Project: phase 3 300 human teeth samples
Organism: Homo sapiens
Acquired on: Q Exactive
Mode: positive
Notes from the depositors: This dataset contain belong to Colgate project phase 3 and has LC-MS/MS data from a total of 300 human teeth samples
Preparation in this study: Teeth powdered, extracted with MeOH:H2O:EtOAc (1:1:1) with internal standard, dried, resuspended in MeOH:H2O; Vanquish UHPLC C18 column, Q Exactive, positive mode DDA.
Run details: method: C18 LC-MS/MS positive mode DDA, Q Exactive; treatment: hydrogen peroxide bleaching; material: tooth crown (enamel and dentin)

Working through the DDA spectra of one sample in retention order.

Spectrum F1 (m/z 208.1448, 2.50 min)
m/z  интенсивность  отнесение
70.0656  474  C4H8N+
81.0701  817  C6H9+
105.0339  360
110.0715  9999  C5H8N3+
111.0919  520  C6H11N2+
116.0709  369
122.0969  422  C8H12N+
163.0866  956  C9H11N2O+
190.1366  468
208.1472  869  precursor
Assignment: Likely formula C11H17N3O ([M+H]+, ion C11H18N3O+).

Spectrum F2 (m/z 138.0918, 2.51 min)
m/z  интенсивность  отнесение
55.0547  6000  C4H7+
69.0338  6010  C4H5O+
83.0855  4436  C6H11+
84.0809  5073  C5H10N+
95.0856  5273  C7H11+
96.0808  9999  C6H10N+
98.0602  6557  C5H8NO+
99.0554  4365
112.1122  4665
122.0605  5927  C7H8NO+
Assignment: Ion formula C8H12NO+; adduct and structure open.

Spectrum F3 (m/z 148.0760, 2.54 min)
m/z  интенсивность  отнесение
80.0497  131  C5H6N+
91.0540  144  C7H7+
95.0491  101  C6H7O+
105.0338  656  C7H5O+
106.0651  98  C7H8N+
119.0494  456  C8H7O+
120.0814  224  C8H10N+
129.9275  104
131.0498  152  C9H7O+
148.0761  9999  precursor
Assignment: Ion formula C9H10NO+; adduct and structure open.

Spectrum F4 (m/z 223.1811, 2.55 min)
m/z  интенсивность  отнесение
70.0655  375
126.1156  1130
149.1077  4626  C9H13N2+
179.1186  451  C10H15N2O+
205.1339  362
205.1704  9999  C13H21N2+
206.1541  406  C13H20NO+
206.1734  670
207.1136  489
223.1806  2700  precursor
Assignment: Likely formula C13H22N2O ([M+H]+, ion C13H23N2O+).

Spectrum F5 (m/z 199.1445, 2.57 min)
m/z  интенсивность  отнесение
70.0655  427  C4H8N+
84.0446  9999  C4H6NO+
86.0966  694  C5H12N+
88.1122  8822  C5H14N+
97.0647  392
123.0807  449  C8H11O+
154.1227  801  C9H16NO+
180.1023  444
182.1179  602  C10H16NO2+
199.1443  3781  precursor
Assignment: Ion formula C10H19N2O2+; adduct and structure open. Class: Carboxylic acids and derivatives.
